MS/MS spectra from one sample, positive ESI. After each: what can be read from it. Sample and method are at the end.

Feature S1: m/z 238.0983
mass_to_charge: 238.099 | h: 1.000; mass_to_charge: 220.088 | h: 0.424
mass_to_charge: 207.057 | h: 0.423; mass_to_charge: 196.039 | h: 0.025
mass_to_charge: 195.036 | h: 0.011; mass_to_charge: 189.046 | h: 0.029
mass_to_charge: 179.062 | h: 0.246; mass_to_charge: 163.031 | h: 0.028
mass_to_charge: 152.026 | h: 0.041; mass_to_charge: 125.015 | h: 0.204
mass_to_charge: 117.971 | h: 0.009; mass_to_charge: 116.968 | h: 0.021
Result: Level 2: Ketamine | C13H16ClNO | [M+H]+ | CNC1(c2ccccc2Cl)CCCCC1=O. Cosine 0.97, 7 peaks. Elutes at 12.2 min.
Assigned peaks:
125.015 = C7H6Cl+ chlorobenzyl
152.026 = C8H7ClN+ (loss of C5H10O)
163.031 = C10H8Cl+ (loss of C3H9NO)
179.062 = C11H12Cl+ (loss of C2H5NO)
189.046 = C12H10Cl+ (loss of CH7NO)
207.057 = C12H12ClO+ (loss of CH5N)
220.088 = C13H15ClN+ (loss of H2O)
238.099 = C13H17ClNO+ (precursor)

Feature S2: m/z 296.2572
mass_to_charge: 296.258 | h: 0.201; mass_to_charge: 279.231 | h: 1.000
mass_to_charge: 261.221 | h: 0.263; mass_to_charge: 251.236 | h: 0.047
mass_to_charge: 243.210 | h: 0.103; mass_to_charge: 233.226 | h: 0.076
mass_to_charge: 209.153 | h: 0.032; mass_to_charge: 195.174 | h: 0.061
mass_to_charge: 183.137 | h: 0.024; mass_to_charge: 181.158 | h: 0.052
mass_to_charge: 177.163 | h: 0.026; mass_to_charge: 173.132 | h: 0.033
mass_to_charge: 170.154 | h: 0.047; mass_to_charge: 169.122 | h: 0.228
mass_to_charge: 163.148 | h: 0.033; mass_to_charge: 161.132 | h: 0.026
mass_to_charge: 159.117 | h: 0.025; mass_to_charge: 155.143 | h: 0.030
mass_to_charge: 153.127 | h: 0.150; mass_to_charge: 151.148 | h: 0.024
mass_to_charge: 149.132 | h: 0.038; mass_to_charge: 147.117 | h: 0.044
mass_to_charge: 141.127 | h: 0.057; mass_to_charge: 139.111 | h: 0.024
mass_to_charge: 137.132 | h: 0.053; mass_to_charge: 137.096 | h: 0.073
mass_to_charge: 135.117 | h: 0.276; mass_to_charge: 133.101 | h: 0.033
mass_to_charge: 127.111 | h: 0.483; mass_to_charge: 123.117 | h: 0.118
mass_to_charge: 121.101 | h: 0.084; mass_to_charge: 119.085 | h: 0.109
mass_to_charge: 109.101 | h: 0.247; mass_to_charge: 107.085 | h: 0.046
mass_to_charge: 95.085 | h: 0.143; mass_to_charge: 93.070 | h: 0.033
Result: Composition C18H34NO2+; not identified further. (p = 0.98). Elutes at 12.6 min.
Assigned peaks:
95.085 = C7H11+
107.085 = C8H11+
109.101 = C8H13+
119.085 = C9H11+
121.101 = C9H13+
123.117 = C9H15+
127.111 = C8H15O+
135.117 = C10H15+
137.096 = C9H13O+
137.132 = C10H17+
141.127 = C9H17O+
147.117 = C11H15+
153.127 = C10H17O+
169.122 = C10H17O2+
170.154 = C10H20NO+
181.158 = C12H21O+
195.174 = C13H23O+
233.226 = C17H29+ (loss of CH5NO2)
243.210 = C18H27+ (loss of 2 H2O + NH3)
251.236 = C17H31O+ (loss of CH3NO)
261.221 = C18H29O+ (loss of H2O + NH3)
279.231 = C18H31O2+ (loss of NH3)
296.258 = C18H34NO2+ (precursor)

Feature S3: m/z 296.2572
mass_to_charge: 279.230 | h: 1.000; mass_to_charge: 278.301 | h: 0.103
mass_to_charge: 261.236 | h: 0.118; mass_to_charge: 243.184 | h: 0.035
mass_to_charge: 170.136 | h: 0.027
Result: Composition C18H34NO2+; not identified further. (p = 0.94). Elutes at 12.6 min.
Assigned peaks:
279.230 = C18H31O2+ (loss of NH3)

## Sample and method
Organism: Mus musculus
Instrument: LTQ Orbitrap Velos
Study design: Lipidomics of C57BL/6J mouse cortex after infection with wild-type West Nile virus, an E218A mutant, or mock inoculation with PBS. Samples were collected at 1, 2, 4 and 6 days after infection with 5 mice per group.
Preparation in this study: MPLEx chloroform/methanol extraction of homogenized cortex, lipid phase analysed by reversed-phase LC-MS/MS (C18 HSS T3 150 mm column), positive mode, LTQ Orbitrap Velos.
Time: 2 days
Material: brain cortex
Method: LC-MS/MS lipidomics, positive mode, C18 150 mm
Treatment: mock (PBS)
Strain: C57BL/6J
Extract: MPLEx chloroform/methanol, lipid phase
Study: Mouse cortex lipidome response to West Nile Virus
